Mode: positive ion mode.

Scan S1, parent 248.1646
above 25% of base peak: 248.1635 [C15H22NO2+ precursor] | 5-25%: 91.0543 [C7H7+ (C8H15NO2 lost)], 230.1175 | below 5%: 84.0808 [C5H10N+ (C10H12O2 lost)], 147.1169 [C11H15+ (C4H7NO2 lost)], 149.0710, 156.1020 [C8H14NO2+ (C7H8 lost)], 188.1068 [C12H14NO+ (C3H8O lost)], 198.1491 [C11H20NO2+ (C4H2 lost)], 202.0865, 202.1221 [C13H16NO+ (C2H6O lost)], 203.0814, 230.0805, 230.1537 [C15H20NO+ (H2O lost)]
What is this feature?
The ion is C15H22NO2+. Confidence 0.95. RT 3.5 min.
Chance of each structure for C15H21NO2 [M+H]+: ethyl 1-benzylpiperidine-4-carboxylate, CCOC(=O)C1CCN(Cc2ccccc2)CC1 (18%); other (82%)

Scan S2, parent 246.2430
above 25% of base peak: 246.2431 [C14H32NO2+ precursor] | 5-25%: 88.0758 [C4H10NO+ (C10H22O lost)], 228.2326 [C14H30NO+ (H2O lost)] | below 5%: 106.0864 [C4H12NO2+ (C10H20 lost)]
What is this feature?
The ion is C14H32NO2+. Confidence 1.00. RT 7.5 min.
Chance of each structure: Myristic acid, CCCCCCCCCCCCCC(=O)O as [M+NH4]+ (30%); 3-(undecylamino)propane-1,2-diol, CCCCCCCCCCCNCC(O)CO as [M+H]+ (5%); other (65%)

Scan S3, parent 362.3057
above 25% of base peak: 91.0544 [C7H7+], 362.3069 [C23H40NO2+ precursor] | 5-25%: 254.2482 [C16H32NO+ (C7H8O lost)], 270.2433 [C16H32NO2+ (C7H8 lost)] | below 5%: 95.0857 [C7H11+], 97.0650 [C6H9O+], 107.0856 [C8H11+], 109.1013 [C8H13+], 111.0807 [C7H11O+], 121.1012 [C9H13+], 136.1120 [C9H14N+], 227.2010 [C14H27O2+ (C9H13N lost)], 252.2326 [C16H30NO+ (C7H10O lost)], 345.1705
Which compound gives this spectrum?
The ion is C23H40NO2+. Likely class: Benzene and substituted derivatives. Confidence 1.00. RT 7.6 min.

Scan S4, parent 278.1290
above 25% of base peak: 200.0819 [C11H10N3O+ (C6H6 lost)], 278.1289 [C17H16N3O+ precursor] | 5-25%: 173.0710 [C10H9N2O+ (C7H7N lost)] | below 5%: 91.0544 [C7H7+ (C10H9N3O lost)], 101.0598, 132.0445 [C8H6NO+ (C9H10N2 lost)], 146.0597 [C9H8NO+ (C8H8N2 lost)], 260.1674, 261.1498
Best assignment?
The ion is C17H16N3O+. Likely class: Phenols. Confidence 0.98. RT 7.4 min.

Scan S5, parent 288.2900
above 25% of base peak: 288.2896 [C17H38NO2+ precursor] | 5-25%: 99.0806 [C6H11O+ (C11H27NO lost)], 101.0962 [C6H13O+ (C11H25NO lost)], 131.1068 [C7H15O2+ (C10H23N lost)] | below 5%: 81.0701 [C6H9+], 84.0809 [C5H10N+], 103.0390, 158.1905 [C10H24N+ (C7H14O2 lost)], 186.2216 [C12H28N+ (C5H10O2 lost)], 228.2321 [C14H30NO+ (C3H8O lost)], 239.1281, 247.1319, 270.1536, 270.2804
Best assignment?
The ion is C17H38NO2+. Confidence 0.94. RT 7.7 min.

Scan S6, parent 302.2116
above 25% of base peak: 302.2119 [C19H28NO2+ precursor] | 5-25%: 214.1591 [C15H20N+ (C4H8O2 lost)], 229.1828 [C16H23N+•] | below 5%: 101.0598 [C5H9O2+], 111.1170 [C8H15+ (C11H13NO2 lost)], 146.1172 [C7H16NO2+ (C12H12 lost)], 156.1747 [C10H22N+ (C9H6O2 lost)], 174.1495 [C9H20NO2+ (C10H8 lost)], 174.1853, 207.1013, 221.1178, 239.1275, 267.1230, 285.1347
Which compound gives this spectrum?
The ion is C19H28NO2+. Confidence 0.93. RT 5.6 min.

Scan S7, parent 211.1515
above 25% of base peak: 211.1517 [C13H23S+ precursor] | 5-25%: 81.0701 [C6H9+ (C7H14S lost)], 93.0699 [C7H9+ (C6H14S lost)], 95.0856 [C7H11+ (C6H12S lost)], 101.0420 [C5H9S+ (C8H14 lost)], 107.0856 [C8H11+ (C5H12S lost)], 109.1012 [C8H13+ (C5H10S lost)], 115.0576 [C6H11S+ (C7H12 lost)], 121.1012 [C9H13+ (C4H10S lost)], 129.0733 [C7H13S+ (C6H10 lost)], 141.0733 [C8H13S+ (C5H10 lost)] | below 5%: 99.0441, 155.0890 [C9H15S+ (C4H8 lost)], 177.1639 [C13H21+ (H2S lost)]
Which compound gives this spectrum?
The ion is C13H23S+. Confidence 0.99. RT 3.6 min.

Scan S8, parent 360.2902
above 25% of base peak: 91.0544 [C7H7+], 360.2904 [C23H38NO2+ precursor] | 5-25%: 81.0701 [C6H9+], 85.0650 [C5H9O+], 225.1851 [C14H25O2+ (C9H13N lost)], 268.2274 [C16H30NO2+ (C7H8 lost)] | below 5%: 95.0855 [C7H11+], 97.0651 [C6H9O+], 107.0856 [C8H11+], 109.1013 [C8H13+], 119.0854 [C9H11+], 121.1012 [C9H13+], 123.1170 [C9H15+], 319.1523
What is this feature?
Likely formula C23H38NO2 ([M]+, ion C23H38NO2+). Likely class: Benzene and substituted derivatives. Confidence 0.75. RT 7.7 min.

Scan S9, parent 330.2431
above 25% of base peak: 330.2433 [C21H32NO2+ precursor] | 5-25%: 95.0856 [C7H11+], 135.0805 [C9H11O+ (C12H21NO lost)], 158.1905 [C10H24N+ (C11H8O2 lost)], 174.1491 [C9H20NO2+ (C12H12 lost)], 174.1853 [C10H24NO+ (C11H8O lost)], 229.1827 [C16H23N+•] | below 5%: 81.0701 [C6H9+], 83.0857 [C6H11+], 85.0650 [C5H9O+], 97.1014 [C7H13+], 155.1431 [C10H19O+ (C11H13NO lost)], 156.1749 [C10H22N+ (C11H10O2 lost)], 214.1591 [C15H20N+ (C6H12O2 lost)]
Annotation?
The ion is C21H32NO2+. Confidence 0.96. RT 7.3 min.

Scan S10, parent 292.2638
above 25% of base peak: 91.0544 [C7H7+], 292.2637 [C19H34NO+ precursor] | 5-25%: 200.2011 [C12H26NO+ (C7H8 lost)]
What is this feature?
Likely formula C19H34NO ([M]+, ion C19H34NO+). Confidence 0.85. RT 6.5 min.
Chance of each structure: C[N+](C)(CCCCCCCCCCO)Cc1ccccc1 as [M]+ (in silico) (16%); 12-(benzylamino)dodecan-1-ol, OCCCCCCCCCCCCNCc1ccccc1 as [M+H]+ (6%); other (78%)

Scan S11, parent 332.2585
above 25% of base peak: 91.0543 [C7H7+], 197.1537 [C12H21O2+ (C9H13N lost)], 248.1315, 332.2585 [C21H34NO2+ precursor] | 5-25%: 85.0649 [C5H9O+], 95.0856 [C7H11+], 97.0648 [C6H9O+], 141.0910 [C8H13O2+ (C13H21N lost)], 167.0888, 169.1045, 179.1431 [C12H19O+ (C9H15NO lost)], 184.1155, 202.1259, 240.1962 [C14H26NO2+ (C7H8 lost)]
Annotation?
The ion is C21H34NO2+. Confidence 0.99. RT 7.0 min.

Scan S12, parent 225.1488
above 25% of base peak: 85.0286 [C4H5O2+ (C9H16O lost)], 107.0856 [C8H11+ (C5H10O3 lost)], 109.1013 [C8H13+ (C5H8O3 lost)], 119.0857 [C9H11+ (C4H10O3 lost)], 121.1013 [C9H13+ (C4H8O3 lost)], 123.0805 [C8H11O+ (C5H10O2 lost)], 123.1170 [C9H15+ (C4H6O3 lost)], 125.0963 [C8H13O+ (C5H8O2 lost)], 149.0963 [C10H13O+ (C3H8O2 lost)], 165.0913 [C10H13O2+ (C3H8O lost)], 167.1069 [C10H15O2+ (C3H6O lost)], 207.1384 [C13H19O2+ (H2O lost)], 225.1481 [C13H21O3+ precursor] | 5-25%: 139.1118
Best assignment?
Level 3: related to the [M+H]+ ion of Walleminone, C=C1CC(O)C(O)C(C)C(=O)CC2C1CC2(C)C, with -C2H4 (-28.0313 Da). So [M+H]+ of C13H20O3. The formula is firmer than the structure. RT 6.7 min.

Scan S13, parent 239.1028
above 25% of base peak: 161.0711 [C9H9N2O+ (C2H6O3 lost)], 239.1030 [C11H15N2O4+ precursor] | 5-25%: 179.0820 [C9H11N2O2+ (C2H4O2 lost)], 193.0975 [C10H13N2O2+ (CH2O2 lost)], 207.0769 [C10H11N2O3+ (CH4O lost)], 221.0926 [C11H13N2O3+ (H2O lost)] | below 5%: 133.0760 [C8H9N2+ (C3H6O4 lost)], 161.0942, 175.1117, 179.1051, 180.0893 [C9H12N2O2+•], 189.0662 [C10H9N2O2+ (CH6O2 lost)], 207.1127, 221.1177
Annotation?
The ion is C11H15N2O4+. Confidence 1.00. RT 4.2 min.

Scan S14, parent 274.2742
above 25% of base peak: 85.0649 [C5H9O+ (C11H27NO lost)], 274.2743 [C16H36NO2+ precursor] | 5-25%: 117.0911 [C6H13O2+ (C10H23N lost)], 158.1907 [C10H24N+ (C6H12O2 lost)]
Annotation?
The ion is C16H36NO2+. Confidence 0.98. RT 7.4 min.

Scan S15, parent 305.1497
above 25% of base peak: 150.0550 [C8H8NO2+ (C8H13NO2 lost)], 245.1291 [C14H17N2O2+ (C2H4O2 lost)], 273.1234 [C15H17N2O3+ (CH4O lost)], 305.1502 [C16H21N2O4+ precursor] | 5-25%: 124.0758 [C7H10NO+ (C9H11NO3 lost)], 143.0858 [C11H11+ (C5H10N2O4 lost)], 161.1076 [C10H13N2+ (C6H8O4 lost)], 171.1166 [C13H15+ (C3H6N2O4 lost)], 198.1125 [C10H16NO3+ (C6H5NO lost)], 229.1345 [C14H17N2O+ (C2H4O3 lost)], 241.1215, 277.1551 [C15H21N2O3+ (CO lost)], 287.1007, 287.1381
What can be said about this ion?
Likely formula C16H20N2O4 ([M+H]+, ion C16H21N2O4+). Confidence 0.85. RT 3.9 min.

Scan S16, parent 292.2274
above 25% of base peak: 91.0544 [C7H7+], 200.1647 [C11H22NO2+ (C7H8 lost)], 292.2276 [C18H30NO2+ precursor]
Best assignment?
Likely formula C18H30NO2 ([M]+, ion C18H30NO2+). Confidence 0.91. RT 6.4 min.
Chance of each structure for C18H30NO2 [M]+: C[N+](C)(CCCCCCCCC(=O)O)Cc1ccccc1 (in silico) (13%); other (87%)

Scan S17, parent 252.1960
above 25% of base peak: 85.0649 [C5H9O+ (C10H17NO lost)], 252.1960 [C15H26NO2+ precursor] | 5-25%: 91.0543 [C7H7+ (C8H19NO2 lost)], 117.0547, 117.0910 [C6H13O2+ (C9H13N lost)], 118.0580, 128.1071 [C7H14NO+ (C8H12O lost)], 234.0758, 234.1126 | below 5%: 136.1122 [C9H14N+ (C6H12O2 lost)], 192.1015, 206.0810, 206.1175, 220.0969
What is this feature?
The ion is C15H26NO2+. Confidence 0.98. RT 4.0 min.

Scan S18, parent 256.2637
above 25% of base peak: 186.2219 [C12H28N+ (C4H6O lost)], 256.2639 [C16H34NO+ precursor] | 5-25%: 206.1543, 224.1649 | below 5%: 164.1069, 189.0908
Which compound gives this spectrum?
The ion is C16H34NO+. Confidence 0.93. RT 7.9 min.

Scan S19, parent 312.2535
above 25% of base peak: 168.1385 [C10H18NO+ (C8H16O2 lost)], 186.1490 [C10H20NO2+ (C8H14O lost)], 276.2325 [C18H30NO+ (2 H2O lost)], 294.2429 [C18H32NO2+ (H2O lost)] | 5-25%: 161.0599, 163.0390, 277.1427, 294.1348, 295.1167, 295.1534, 312.2513 [C18H34NO3+ precursor] | below 5%: 277.1070
Annotation?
Likely formula C18H33NO3 ([M+H]+, ion C18H34NO3+). Confidence 0.84. RT 5.1 min.

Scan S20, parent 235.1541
above 25% of base peak: 117.0547 [C5H9O3+ (C6H14O2 lost)] | 5-25%: 103.0754 [C5H11O2+ (C6H12O3 lost)], 105.0700 [C8H9+ (C3H14O5 lost)], 119.0856 [C9H11+ (C2H12O5 lost)], 133.1012 [C10H13+ (CH10O5 lost)], 147.1170, 161.0962, 175.0756, 175.1118, 189.1274, 217.1228 | below 5%: 87.0441 [C4H7O2+ (C7H16O3 lost)], 217.0865, 217.1584
Which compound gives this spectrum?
Likely formula C11H22O5 ([M+H]+, ion C11H23O5+). Confidence 0.97. RT 7.0 min.

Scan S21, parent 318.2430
above 25% of base peak: 318.2422 [C20H32NO2+ precursor] | 5-25%: 229.1954 [C17H25+ (C3H7NO2 lost)], 289.2165 [C19H29O2+ (CH3N lost)] | below 5%: 95.0856 [C7H11+], 107.0856 [C8H11+], 119.0854 [C9H11+ (C11H21NO2 lost)], 159.1172 [C12H15+ (C8H17NO2 lost)], 161.1328 [C12H17+ (C8H15NO2 lost)], 173.1326 [C13H17+ (C7H15NO2 lost)], 221.1540 [C14H21O2+ (C6H11N lost)], 241.1947 [C18H25+ (C2H7NO2 lost)], 283.1170, 300.1613, 300.2279
What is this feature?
The ion is C20H32NO2+. Confidence 0.99. RT 5.5 min.

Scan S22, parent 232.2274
above 25% of base peak: 200.2011 [C12H26NO+ (CH4O lost)], 232.2274 [C13H30NO2+ precursor] | 5-25%: 88.0758 [C4H10NO+ (C9H20O lost)], 102.0915 [C5H12NO+ (C8H18O lost)], 106.0864 [C4H12NO2+ (C9H18 lost)], 165.0914, 191.0703 | below 5%: 104.0343, 137.0964, 171.1383, 172.0968, 200.0710
What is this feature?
The ion is C13H30NO2+. Confidence 0.98. RT 6.4 min.

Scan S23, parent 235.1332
above 25% of base peak: 105.0700 [C8H9+ (C6H10O3 lost)], 119.0856 [C9H11+ (C5H8O3 lost)], 133.1013 [C10H13+ (C4H6O3 lost)], 147.0804 [C10H11O+ (C4H8O2 lost)], 147.1169 [C11H15+ (C3H4O3 lost)], 151.0756 [C9H11O2+ (C5H8O lost)], 171.1170 [C13H15+ (CH2O2 + H2O lost)], 175.0757 [C11H11O2+ (C3H8O lost)], 175.1119 [C12H15O+ (C2H4O2 lost)], 179.0705 [C10H11O3+ (C4H8 lost)], 189.1276 [C13H17O+ (CH2O2 lost)], 194.1543, 217.1227 [C14H17O2+ (H2O lost)], 235.1325 [C14H19O3+ precursor]
What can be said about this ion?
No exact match. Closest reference: Terrecyclic Acid, C=C1C(=O)CC2C3CCC(C(=O)O)C12CC3(C)C ([M+H]+ 249.1485), shifted by -14.0157 (-CH2). That gives C14H18O3 ([M+H]+). Treat the relationship as a lead only. RT 7.5 min.

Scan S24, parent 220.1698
above 25% of base peak: 85.0649 [C5H9O+ (C9H13N lost)], 91.0543 [C7H7+ (C7H15NO lost)], 136.1122 [C9H14N+ (C5H8O lost)], 220.1696 [C14H22NO+ precursor] | 5-25%: 202.1225
What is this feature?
The ion is C14H22NO+. Confidence 0.99. RT 3.2 min.
Chance of each structure: CC(=O)CCC[N+](C)(C)Cc1ccccc1 as [M]+ (in silico) (14%); 5-[benzyl(ethyl)amino]pentan-2-one, CCN(CCCC(C)=O)Cc1ccccc1 as [M+H]+ (12%); other (74%)

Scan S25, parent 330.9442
above 25% of base peak: 299.9022 [C10H8Br2N+ (CH5N lost)] | 5-25%: 220.9838 [C10H8BrN+•], 330.9450 [C11H13Br2N2+ precursor] | below 5%: 285.1490, 313.1438
Best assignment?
Likely formula C11H12Br2N2 ([M+H]+, ion C11H13Br2N2+). Confidence 0.98. RT 6.4 min.

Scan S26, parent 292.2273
above 25% of base peak: 292.2273 [C18H30NO2+ precursor] | 5-25%: 91.0543 [C7H7+], 200.1646 [C11H22NO2+ (C7H8 lost)] | below 5%: 84.0808 [C5H10N+], 119.0854 [C9H11+ (C9H19NO2 lost)], 163.0988 [C10H13NO+•], 218.1176, 232.0969, 246.1110, 246.1504, 250.1434, 260.1262, 274.1092, 274.1462
Which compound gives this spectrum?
The ion is C18H30NO2+. Confidence 0.99. RT 5.8 min.
Chance of each structure for C18H30NO2 [M]+: C[N+](C)(CCCCCCCCC(=O)O)Cc1ccccc1 (in silico) (8%); COC(=O)CCCCCCC[N+](C)(C)Cc1ccccc1 (in silico) (4%); other (88%)

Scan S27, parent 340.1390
above 25% of base peak: 138.0915 [C8H12NO+], 262.1064, 276.1249, 294.1342 [C15H20NO5+ (CH2O2 lost)], 304.1193, 322.1291 [C16H20NO6+ (H2O lost)], 322.1669, 340.1409 [C16H22NO7+ precursor] | 5-25%: 124.0757 [C7H10NO+], 234.1129 [C13H16NO3+ (C3H6O4 lost)], 258.1129 [C15H16NO3+ (CH6O4 lost)], 308.1146, 322.0923, 323.1506
Which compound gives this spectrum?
The ion is C16H22NO7+. Confidence 1.00. RT 3.6 min.

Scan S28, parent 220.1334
above 25% of base peak: 220.1333 [C13H18NO2+ precursor] | below 5%: 90.0551 [C3H8NO2+ (C10H10 lost)], 91.0544 [C7H7+ (C6H11NO2 lost)], 110.0599 [C6H8NO+ (C7H10O lost)], 111.0440 [C6H7O2+ (C7H11N lost)], 124.0758 [C7H10NO+ (C6H8O lost)], 128.0705 [C6H10NO2+ (C7H8 lost)], 174.0913 [C11H12NO+ (C2H6O lost)], 174.1272 [C12H16N+ (CH2O2 lost)], 184.0963, 192.1019 [C11H14NO2+ (C2H4 lost)], 202.0857, 202.1060, 202.1229 [C13H16NO+ (H2O lost)]
Best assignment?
The ion is C13H18NO2+. Confidence 1.00. RT 1.9 min.

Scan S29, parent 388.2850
above 25% of base peak: 342.2796 [C23H36NO+ (CH2O2 lost)], 388.2856 [C24H38NO3+ precursor] | 5-25%: 285.2621 | below 5%: 79.0545 [C6H7+], 81.0700 [C6H9+], 93.0699 [C7H9+], 95.0856 [C7H11+], 105.0700 [C8H9+], 107.0857 [C8H11+], 119.0857 [C9H11+], 121.1012 [C9H13+], 293.1381, 307.1545, 353.1590
Best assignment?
Likely formula C24H37NO3 ([M+H]+, ion C24H38NO3+). Confidence 0.85. RT 6.9 min.

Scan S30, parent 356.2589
above 25% of base peak: 356.2586 [C23H34NO2+ precursor] | 5-25%: 145.1013 [C11H13+], 148.1120 [C10H14N+], 171.1171 [C13H15+ (C10H19NO2 lost)], 185.1326 [C14H17+ (C9H17NO2 lost)], 199.1483 [C15H19+ (C8H15NO2 lost)], 321.1700, 327.2320 [C22H31O2+ (CH3N lost)] | below 5%: 93.0699 [C7H9+], 95.0856 [C7H11+], 119.0857 [C9H11+], 275.1641, 293.1750, 303.1603
Best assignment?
Likely formula C23H33NO2 ([M+H]+, ion C23H34NO2+). Confidence 0.77. RT 7.4 min.

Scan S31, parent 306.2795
above 25% of base peak: 91.0543 [C7H7+], 306.2796 [C20H36NO+ precursor] | 5-25%: 214.1826, 214.2167 [C13H28NO+ (C7H8 lost)] | below 5%: 105.0701 [C8H9+], 109.0649 [C7H9O+ (C13H27N lost)], 115.0757, 151.0755, 152.0787, 265.1422, 270.2444, 288.1649, 289.1441, 289.1800
What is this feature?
The ion is C20H36NO+. Confidence 1.00. RT 7.2 min.
Chance of each structure for C20H36NO [M]+: C[N+](C)(CCCCCCCCCCCO)Cc1ccccc1 (in silico) (10%); other (90%)

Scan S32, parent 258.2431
above 25% of base peak: 101.0599 [C5H9O2+ (C10H23N lost)], 258.2434 [C15H32NO2+ precursor] | below 5%: 158.1906 [C10H24N+ (C5H8O2 lost)]
Identity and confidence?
The ion is C15H32NO2+. Confidence 0.98. RT 7.3 min.

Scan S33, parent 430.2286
above 25% of base peak: 87.0442 [C4H7O2+], 103.0391 [C4H7O3+], 117.0547 [C5H9O3+] | 5-25%: 89.0598 [C4H9O2+], 103.0753 [C5H11O2+], 113.0597 [C6H9O2+], 133.0859 [C6H13O3+], 161.0811 [C7H13O4+], 349.1283, 367.1373, 377.1179, 377.1647, 395.1317, 430.2256 [C17H36NO11+ precursor]
Best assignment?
Likely formula C17H32O11 ([M+NH4]+, ion C17H36NO11+). Confidence 0.97. RT 4.5 min.
Chance of each structure for C17H32O11 [M+NH4]+: COC(=O)COCCOCCOCCOCCOCCOCCOCC(=O)O (44%); other (56%)

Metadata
Source given for the study: environmental samples
Acquired on: Q Exactive
Preparation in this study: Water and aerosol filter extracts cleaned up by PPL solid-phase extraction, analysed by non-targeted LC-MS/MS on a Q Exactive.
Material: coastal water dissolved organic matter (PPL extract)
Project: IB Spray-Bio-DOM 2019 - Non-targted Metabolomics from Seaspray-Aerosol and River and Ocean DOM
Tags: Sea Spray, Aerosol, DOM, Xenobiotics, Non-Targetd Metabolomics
